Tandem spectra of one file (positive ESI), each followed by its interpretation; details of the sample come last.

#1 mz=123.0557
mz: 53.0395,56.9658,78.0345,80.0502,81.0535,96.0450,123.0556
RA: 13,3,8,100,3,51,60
assignment: C4H5+ (loss of C2H2N2O),-,C5H4N+ (loss of CH3NO),C5H6N+ (loss of HNCO),-,C5H6NO+ (loss of HCN),C6H7N2O+ (precursor)
C6H6N2O, seen as [M+H]+. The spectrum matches Nicotinamide, NC(=O)c1cccnc1 (MSI level 2). Belongs to Organoheterocyclic compounds / Pyridines and derivatives. Eluted at 70 s.

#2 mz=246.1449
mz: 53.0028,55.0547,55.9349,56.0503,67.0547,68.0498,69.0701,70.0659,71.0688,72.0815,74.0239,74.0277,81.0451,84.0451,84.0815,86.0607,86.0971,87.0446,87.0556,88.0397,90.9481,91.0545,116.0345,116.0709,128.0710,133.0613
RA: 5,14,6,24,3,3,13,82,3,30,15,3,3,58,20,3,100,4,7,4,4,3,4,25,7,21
assignment: C3HO+ (loss of C7H19N3O3),C4H7+ (loss of C6H13N3O4),-,C3H6N+ (loss of C7H14N2O4),-,-,C5H9+ (loss of C5H11N3O4),C4H8N+ (loss of C6H12N2O4),-,C4H10N+ (loss of C6H10N2O4),C2H4NO2+ (loss of C8H16N2O2),-,-,C4H6NO+ (loss of C6H14N2O3),C5H10N+ (loss of C5H10N2O4),-,C5H12N+ (loss of C5H8N2O4),-,C3H7N2O+ (loss of C7H13NO3),C3H6NO2+ (loss of C7H14N2O2),-,-,-,C5H10NO2+ (loss of C5H10N2O2),C6H10NO2+ (loss of C4H10N2O2),C4H9N2O3+ (loss of C6H11NO)
C10H20N3O4+; most likely C10H19N3O4 as [M+H]+. No structure assigned. Class: Carboxylic acids and derivatives. Estimated probability 0.96. Eluted at 72 s.
Ranked candidates for C10H19N3O4 [M+H]+: 0.30 Ile-Asn, CCC(C)C(N)C(=O)NC(CC(N)=O)C(=O)O | 0.10 leucylasparagine, CC(C)CC(N)C(=O)NC(CC(N)=O)C(=O)O | 0.60 other

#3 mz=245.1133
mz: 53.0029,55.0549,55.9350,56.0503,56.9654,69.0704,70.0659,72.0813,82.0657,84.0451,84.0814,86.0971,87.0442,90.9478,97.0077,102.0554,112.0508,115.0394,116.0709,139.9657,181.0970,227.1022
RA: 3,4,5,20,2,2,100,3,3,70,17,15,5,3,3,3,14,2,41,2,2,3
assignment: -,C4H7+ (loss of C6H10N2O5),-,C3H6N+ (loss of C7H11NO5),-,-,C4H8N+ (loss of C6H9NO5),-,-,C4H6NO+ (loss of C6H11NO4),C5H10N+ (loss of C5H7NO5),C5H12N+ (loss of C5H5NO5),C4H7O2+ (loss of C6H10N2O3),-,-,-,-,-,C5H10NO2+ (loss of C5H7NO3),-,-,-
C10H17N2O5+; most likely C10H16N2O5 as [M+H]+. No structure assigned. Class: Carboxylic acids and derivatives. Estimated probability 0.99. Eluted at 75 s.
Ranked candidates for C10H16N2O5 [M+H]+: 0.44 Glu-Pro, NC(CCC(=O)O)C(=O)N1CCCC1C(=O)O | 0.04 NC(CCC(=O)O)C(=O)OC(=O)C1CCCN1 | 0.04 NC(CCC(=O)OC(=O)C1CCCN1)C(=O)O | 0.03 gamma-Glutamylproline, NC(CCC(=O)N1CCCC1C(=O)O)C(=O)O | 0.45 other

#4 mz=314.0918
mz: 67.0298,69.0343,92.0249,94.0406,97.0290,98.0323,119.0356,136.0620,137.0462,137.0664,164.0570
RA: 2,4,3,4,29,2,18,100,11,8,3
assignment: -,C4H5O+,-,-,C5H5O2+,-,C5H3N4+ (loss of C6H13NO4S),C5H6N5+ (loss of C6H10O4S),-,-,C6H6N5O+ (loss of C5H10O3S)
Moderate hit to 5'-Deoxy-5'-(methylsulfinyl)adenosine, CS(=O)CC1OC(n2cnc3c(N)ncnc32)C(O)C1O; C11H15N5O4S as [M+H]+. The formula is firmer than the structure. Class: Nucleosides, nucleotides, and analogues > 5'-deoxyribonucleosides. Eluted at 75 s.

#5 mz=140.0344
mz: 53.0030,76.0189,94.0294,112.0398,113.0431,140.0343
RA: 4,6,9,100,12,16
assignment: C3HO+ (loss of C3H5NO2),-,C5H4NO+ (loss of CH2O2),C5H6NO2+ (loss of CO),-,C6H6NO3+ (precursor)
C6H6NO3+; most likely C6H5NO3 as [M+H]+. No structure assigned. Estimated probability 0.99. Eluted at 75 s.
Ranked candidates for C6H5NO3 [M+H]+: 0.47 5-Hydroxypicolinic acid, O=C(O)c1ccc(O)cn1 | 0.05 (5-hydroxy-2-pyridinyl) formate, O=COc1ccc(O)cn1 | 0.48 other

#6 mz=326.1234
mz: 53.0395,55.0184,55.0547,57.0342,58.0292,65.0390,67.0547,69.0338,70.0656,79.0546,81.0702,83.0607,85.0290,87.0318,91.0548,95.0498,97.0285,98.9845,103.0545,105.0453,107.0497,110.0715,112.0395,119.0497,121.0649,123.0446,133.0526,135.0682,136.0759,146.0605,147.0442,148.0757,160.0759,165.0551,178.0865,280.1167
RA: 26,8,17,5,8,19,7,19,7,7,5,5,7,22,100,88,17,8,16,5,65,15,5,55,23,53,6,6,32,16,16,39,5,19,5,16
assignment: C4H5+,C3H3O+,C4H7+,C3H5O+,C2H4NO+,C5H5+,C5H7+,C4H5O+,C4H8N+,C6H7+,C6H9+,-,C4H5O2+,-,C7H7+,C6H7O+,C5H5O2+,-,C8H7+,-,C7H7O+,-,C5H6NO2+,C8H7O+,C8H9O+,C7H7O2+,-,-,C8H10NO+ (loss of C7H10O6),C9H8NO+ (loss of C6H12O6),C9H7O2+ (loss of C6H13NO5),C9H10NO+ (loss of C6H10O6),C10H10NO+ (loss of C5H10O6),C9H9O3+ (loss of C6H11NO4),C10H12NO2+ (loss of C5H8O5),-
Ion formula C15H20NO7+; adduct and structure open. Class: Carboxylic acids and derivatives. Estimated probability 0.95. Eluted at 77 s.

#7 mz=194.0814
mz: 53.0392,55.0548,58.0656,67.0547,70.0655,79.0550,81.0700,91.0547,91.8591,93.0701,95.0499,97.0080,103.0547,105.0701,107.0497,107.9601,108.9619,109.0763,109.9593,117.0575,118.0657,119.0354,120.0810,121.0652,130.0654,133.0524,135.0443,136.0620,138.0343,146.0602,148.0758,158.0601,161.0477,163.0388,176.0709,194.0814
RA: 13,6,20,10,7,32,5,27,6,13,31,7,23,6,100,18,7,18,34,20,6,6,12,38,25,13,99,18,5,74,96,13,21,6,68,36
assignment: C4H5+ (loss of C6H7NO3),C4H7+ (loss of C6H5NO3),C3H8N+ (loss of C7H4O3),C5H7+ (loss of C5H5NO3),C4H8N+ (loss of C6H4O3),C6H7+ (loss of C4H5NO3),C6H9+ (loss of C4H3NO3),C7H7+ (loss of C3H5NO3),-,C7H9+ (loss of C3H3NO3),C6H7O+ (loss of C4H5NO2),-,C8H7+ (loss of C2H5NO3),C8H9+ (loss of C2H3NO3),C7H7O+ (loss of C3H5NO2),-,-,-,-,C8H7N+•,C8H8N+ (loss of C2H4O3),-,C8H10N+ (loss of C2H2O3),C8H9O+ (loss of C2H3NO2),C9H8N+ (loss of CH2O2 + H2O),C8H7NO+•,C8H7O2+ (loss of C2H5NO),-,-,C9H8NO+ (loss of CH4O2),C9H10NO+ (loss of CH2O2),C10H8NO+ (loss of 2 H2O),C9H7NO2+•,C9H7O3+ (loss of CH5N),C10H10NO2+ (loss of H2O),C10H12NO3+ (precursor)
Ion formula C10H12NO3+; adduct and structure open. Estimated probability 0.99. Eluted at 79 s.

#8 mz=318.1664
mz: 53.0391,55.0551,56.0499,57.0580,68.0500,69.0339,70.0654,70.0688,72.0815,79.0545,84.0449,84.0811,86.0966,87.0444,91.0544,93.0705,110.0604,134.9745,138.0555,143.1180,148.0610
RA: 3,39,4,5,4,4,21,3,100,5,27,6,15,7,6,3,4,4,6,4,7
assignment: -,C4H7+,-,-,-,C4H5O+,C4H8N+,-,C4H10N+,C6H7+,C4H6NO+,C5H10N+,C5H12N+,C4H7O2+,C7H7+,-,C6H8NO+,-,C7H8NO2+ (loss of C6H16N2O4),C7H15N2O+ (loss of C6H9NO5),C5H10NO4+ (loss of C8H14N2O2)
C13H24N3O6+; most likely C13H23N3O6 as [M+H]+. No structure assigned. Estimated probability 0.94. Eluted at 80 s.
Ranked candidates for C13H23N3O6 [M+H]+: 0.14 Val-Ala-Glu, CC(NC(=O)C(N)C(C)C)C(=O)NC(CCC(=O)O)C(=O)O | 0.05 Ala-Val-Glu, CC(N)C(=O)NC(C(=O)NC(CCC(=O)O)C(=O)O)C(C)C | 0.81 other

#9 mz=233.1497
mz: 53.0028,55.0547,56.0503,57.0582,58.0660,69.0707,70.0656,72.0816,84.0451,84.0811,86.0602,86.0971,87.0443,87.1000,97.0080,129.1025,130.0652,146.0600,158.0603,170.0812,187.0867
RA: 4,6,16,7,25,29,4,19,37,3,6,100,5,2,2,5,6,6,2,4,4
assignment: C3HO+ (loss of C7H20N2O3),C4H7+ (loss of C6H14N2O4),C3H6N+ (loss of C7H15NO4),-,C3H8N+ (loss of C7H13NO4),C5H9+ (loss of C5H12N2O4),-,C4H10N+ (loss of C6H11NO4),C4H6NO+ (loss of C6H15NO3),-,C4H8NO+ (loss of C6H13NO3),C5H12N+ (loss of C5H9NO4),C4H7O2+ (loss of C6H14N2O2),-,-,C6H13N2O+ (loss of C4H8O3),C9H8N+ (loss of CH13NO4),-,-,C8H12NO3+ (loss of C2H9NO),-
C10H21N2O4+; most likely C10H20N2O4 as [M+H]+. No structure assigned. Class: Carboxylic acids and derivatives. Estimated probability 0.96. Eluted at 81 s.
Ranked candidates for C10H20N2O4 [M+H]+: 0.28 Ile-Thr, CCC(C)C(N)C(=O)NC(C(=O)O)C(C)O | 0.72 other

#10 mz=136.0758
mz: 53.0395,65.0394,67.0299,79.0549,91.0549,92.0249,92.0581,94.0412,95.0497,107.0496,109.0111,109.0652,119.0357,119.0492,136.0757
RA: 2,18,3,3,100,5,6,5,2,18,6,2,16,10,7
assignment: -,C5H5+ (loss of C3H5NO),-,-,C7H7+ (loss of CH3NO),-,-,-,-,C7H7O+ (loss of CH3N),-,-,-,C8H7O+ (loss of NH3),C8H10NO+ (precursor)
Ion formula C8H10NO+; adduct and structure open. Class: Phenols. May be an in-source fragment. Estimated probability 1.00. Eluted at 81 s.

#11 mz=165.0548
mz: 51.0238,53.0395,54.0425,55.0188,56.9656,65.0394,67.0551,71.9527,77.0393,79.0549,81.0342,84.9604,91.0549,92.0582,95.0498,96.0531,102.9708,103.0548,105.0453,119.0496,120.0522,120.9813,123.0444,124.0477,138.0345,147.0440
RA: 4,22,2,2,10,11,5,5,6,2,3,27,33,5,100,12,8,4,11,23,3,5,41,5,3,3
assignment: -,C4H5+ (loss of C5H4O3),-,-,-,C5H5+ (loss of C4H4O3),C5H7+ (loss of C4H2O3),-,C6H5+ (loss of C3H4O3),-,-,-,C7H7+ (loss of C2H2O3),-,C6H7O+ (loss of C3H2O2),-,-,-,-,C8H7O+ (loss of CH2O2),-,-,C7H7O2+ (loss of C2H2O),-,-,-
Ion formula C9H9O3+; adduct and structure open. Estimated probability 1.00. Eluted at 82 s.

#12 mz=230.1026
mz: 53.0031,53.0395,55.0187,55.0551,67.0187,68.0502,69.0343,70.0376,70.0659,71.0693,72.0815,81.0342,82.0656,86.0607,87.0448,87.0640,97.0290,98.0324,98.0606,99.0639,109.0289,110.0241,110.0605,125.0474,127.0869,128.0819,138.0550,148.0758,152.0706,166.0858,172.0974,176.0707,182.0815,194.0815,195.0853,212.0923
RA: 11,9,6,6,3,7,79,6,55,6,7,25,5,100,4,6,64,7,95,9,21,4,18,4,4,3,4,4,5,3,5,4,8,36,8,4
assignment: C3HO+ (loss of C7H15NO4),C4H5+ (loss of C6H11NO5),C3H3O+ (loss of C7H13NO4),C4H7+ (loss of C6H9NO5),-,C4H6N+ (loss of C6H10O5),C4H5O+ (loss of C6H11NO4),-,C4H8N+ (loss of C6H8O5),-,C4H10N+ (loss of C6H6O5),C5H5O+ (loss of C5H11NO4),C5H8N+ (loss of C5H8O5),C4H8NO+ (loss of C6H8O4),C4H7O2+ (loss of C6H9NO3),-,C5H5O2+ (loss of C5H11NO3),-,C5H8NO+ (loss of C5H8O4),-,C6H5O2+ (loss of C4H11NO3),C5H4NO2+ (loss of C5H12O3),C6H8NO+ (loss of C4H8O4),-,-,-,C7H8NO2+ (loss of C3H8O3),-,C8H10NO2+ (loss of C2H6O3),-,C8H14NO3+ (loss of C2H2O2),C10H10NO2+ (loss of 3 H2O),C9H12NO3+ (loss of CH4O2),C10H12NO3+ (loss of 2 H2O),-,C10H14NO4+ (loss of H2O)
Ion formula C10H16NO5+; adduct and structure open. Estimated probability 1.00. Eluted at 84 s.
Ranked candidates for C10H17NO6 [M+H-H2O]+: 0.21 1-[(2,3,4,5-tetrahydroxyoxan-2-yl)methyl]pyrrolidin-2-one, O=C1CCCN1CC1(O)OCC(O)C(O)C1O | 0.08 O=C1CCCN1CC1(O)OC(CO)C(O)C1O (in silico) | 0.71 other

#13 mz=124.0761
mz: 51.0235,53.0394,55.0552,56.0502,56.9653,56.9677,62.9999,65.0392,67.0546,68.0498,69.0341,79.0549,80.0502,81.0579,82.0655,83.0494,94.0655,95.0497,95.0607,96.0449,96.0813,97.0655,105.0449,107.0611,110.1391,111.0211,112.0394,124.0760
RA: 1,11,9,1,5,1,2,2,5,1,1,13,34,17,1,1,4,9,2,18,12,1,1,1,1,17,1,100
assignment: -,C4H5+ (loss of C3H5NO),C4H7+ (loss of C3H3NO),-,-,-,-,C5H5+ (loss of C2H5NO),C5H7+ (loss of C2H3NO),C4H6N+ (loss of C3H4O),-,C6H7+ (loss of CH3NO),C5H6N+ (loss of C2H4O),-,C5H8N+ (loss of C2H2O),-,C6H8N+ (loss of CH2O),C6H7O+ (loss of CH3N),-,C5H6NO+ (loss of C2H4),C6H10N+ (loss of CO),-,-,-,-,-,-,C7H10NO+ (precursor)
Ion formula C7H10NO+; adduct and structure open. Estimated probability 0.98. Eluted at 85 s.

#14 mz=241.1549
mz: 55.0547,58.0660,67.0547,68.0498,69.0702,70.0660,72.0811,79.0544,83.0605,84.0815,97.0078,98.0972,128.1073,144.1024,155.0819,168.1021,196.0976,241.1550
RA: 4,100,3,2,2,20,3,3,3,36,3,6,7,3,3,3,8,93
assignment: C4H7+ (loss of C8H14N2O3),C3H8N+ (loss of C9H13NO3),-,-,-,C4H8N+ (loss of C8H13NO3),-,-,-,C5H10N+ (loss of C7H11NO3),-,C6H12N+ (loss of C6H9NO3),C7H14NO+ (loss of C5H7NO2),-,-,-,C10H14NO3+ (loss of C2H7N),C12H21N2O3+ (precursor)
Ion formula C12H21N2O3+; adduct and structure open. Class: Carboxylic acids and derivatives. Estimated probability 1.00. Eluted at 86 s.
Ranked candidates: 0.30 N,N-dimethyl-prolyl-proline, C[N+]1(C)CCCC1C(=O)N1CCCC1C(=O)O as [M]+ | 0.03 CN(C)CCC=CC(=O)N1CCCC1C(=O)O as [M+H]+ (in silico) | 0.67 other

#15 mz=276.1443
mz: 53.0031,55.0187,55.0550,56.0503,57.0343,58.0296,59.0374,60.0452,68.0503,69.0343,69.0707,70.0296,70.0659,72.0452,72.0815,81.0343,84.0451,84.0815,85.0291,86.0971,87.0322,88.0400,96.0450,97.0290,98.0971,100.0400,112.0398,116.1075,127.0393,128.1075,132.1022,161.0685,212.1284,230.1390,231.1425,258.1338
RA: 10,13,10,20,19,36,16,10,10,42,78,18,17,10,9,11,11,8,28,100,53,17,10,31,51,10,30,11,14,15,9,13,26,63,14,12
assignment: C3HO+,C3H3O+,C4H7+,C3H6N+,C3H5O+,C2H4NO+,-,C2H6NO+,C4H6N+,C4H5O+,C5H9+,C3H4NO+,C4H8N+,C3H6NO+,C4H10N+,C5H5O+ (loss of C7H17NO5),C4H6NO+ (loss of C8H16O5),C5H10N+ (loss of C7H12O6),C4H5O2+ (loss of C8H17NO4),C5H12N+ (loss of C7H10O6),-,C3H6NO2+ (loss of C9H16O4),C5H6NO+ (loss of C7H16O5),C5H5O2+ (loss of C7H17NO4),C6H12N+ (loss of C6H10O6),C4H6NO2+ (loss of C8H16O4),C5H6NO2+ (loss of C7H16O4),C6H14NO+ (loss of C6H8O5),C6H7O3+ (loss of C6H15NO3),C7H14NO+ (loss of C5H8O5),C6H14NO2+ (loss of C6H8O4),-,C11H18NO3+ (loss of CH2O2 + H2O),C11H20NO4+ (loss of CH2O2),-,C12H20NO5+ (loss of H2O)
Ion formula C12H22NO6+; adduct and structure open. Class: Carboxylic acids and derivatives. Estimated probability 0.99. Eluted at 86 s.
Ranked candidates for C12H23NO7 [M+H-H2O]+: 0.07 CC(C)CC(NC(C=O)C(O)C(O)C(O)CO)C(=O)O | 0.05 CCC(C)C(NC(C=O)C(O)C(O)C(O)CO)C(=O)O (in silico) | 0.88 other

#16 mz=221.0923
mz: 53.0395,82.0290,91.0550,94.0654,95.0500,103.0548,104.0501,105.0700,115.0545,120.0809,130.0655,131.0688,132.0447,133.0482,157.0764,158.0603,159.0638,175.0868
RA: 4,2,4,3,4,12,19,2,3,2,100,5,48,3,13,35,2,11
assignment: C4H5+ (loss of C7H8N2O3),-,-,-,C6H7O+ (loss of C5H6N2O2),C8H7+ (loss of C3H6N2O3),C7H6N+ (loss of C4H7NO3),-,-,-,C9H8N+ (loss of C2H5NO3),-,C8H6NO+ (loss of C3H7NO2),-,C10H9N2+ (loss of CH2O2 + H2O),C10H8NO+ (loss of CH5NO2),-,C10H11N2O+ (loss of CH2O2)
C11H13N2O3+; most likely C11H12N2O3 as [M+H]+. No structure assigned. Class: Indoles and derivatives. Estimated probability 0.98. Eluted at 86 s.
Ranked candidates for C11H12N2O3 [M+H]+: 0.39 Oxindolylalanine, NC(CC1C(=O)Nc2ccccc21)C(=O)O | 0.05 2-amino-3-(3-hydroxyindol-3-yl)propanoic acid, NC(CC1(O)C=Nc2ccccc21)C(=O)O | 0.04 2-(3-amino-2-oxo-3,4-dihydro-1H-quinolin-4-yl)acetic acid, NC1C(=O)Nc2ccccc2C1CC(=O)O | 0.03 NC1CC2(O)C(O)c3ccccc3N2C1=O (in silico) | 0.49 other

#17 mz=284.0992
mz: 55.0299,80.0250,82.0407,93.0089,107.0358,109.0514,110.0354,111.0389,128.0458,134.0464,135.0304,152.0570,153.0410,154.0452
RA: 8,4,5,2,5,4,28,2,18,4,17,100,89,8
assignment: C2H3N2+,C3H2N3+,C3H4N3+,-,C4H3N4+ (loss of C6H11NO5),-,C4H4N3O+ (loss of C6H10N2O4),-,C4H6N3O2+ (loss of C6H8N2O3),-,C5H3N4O+ (loss of C5H11NO4),C5H6N5O+ (loss of C5H8O4),C5H5N4O2+ (loss of C5H9NO3),-
C10H14N5O5+; most likely C10H13N5O5 as [M+H]+. No structure assigned. Class: Purine nucleosides. Estimated probability 0.96. Eluted at 88 s.
Ranked candidates for C10H13N5O5 [M+H]+: 0.42 Guanosine, Nc1nc2c(ncn2C2OC(CO)C(O)C2O)c(=O)[nH]1 | 0.58 other

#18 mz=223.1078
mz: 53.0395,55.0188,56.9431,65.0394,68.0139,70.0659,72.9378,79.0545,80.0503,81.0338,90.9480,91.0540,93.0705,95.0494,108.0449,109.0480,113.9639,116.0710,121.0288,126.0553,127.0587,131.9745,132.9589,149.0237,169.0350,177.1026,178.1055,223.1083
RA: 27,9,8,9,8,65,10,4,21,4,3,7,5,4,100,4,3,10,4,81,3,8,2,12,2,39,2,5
assignment: C4H5+ (loss of C7H10N2O3),C3H3O+ (loss of C8H12N2O2),-,C5H5+ (loss of C6H10N2O3),C3H2NO+ (loss of C8H13NO2),C4H8N+ (loss of C7H7NO3),-,-,C5H6N+ (loss of C6H9NO3),C5H5O+ (loss of C6H10N2O2),-,C7H7+ (loss of C4H8N2O3),C7H9+ (loss of C4H6N2O3),-,C6H6NO+ (loss of C5H9NO2),-,-,C5H10NO2+ (loss of C6H5NO),C7H5O2+ (loss of C4H10N2O),C6H8NO2+ (loss of C5H7NO),-,-,-,C8H5O3+ (loss of C3H10N2),-,C10H13N2O+ (loss of CH2O2),-,C11H15N2O3+ (precursor)
C11H15N2O3+; most likely C11H14N2O3 as [M+H]+. No structure assigned. Estimated probability 0.98. Eluted at 88 s.
Ranked candidates for C11H14N2O3 [M+H]+: 0.18 O=C(O)C1CCCN1Cc1ccc(O)cn1 (in silico) | 0.03 O=Cc1ccc(CO)n1C(=O)C1CCCN1 | 0.79 other

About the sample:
MS platform: Thermo-Fisher Q-Orbitrap MS/MS
Preparation in this study: UHPLC-Q-Exactive Orbitrap MS/MS of Chinese medicine extracts.
Dataset: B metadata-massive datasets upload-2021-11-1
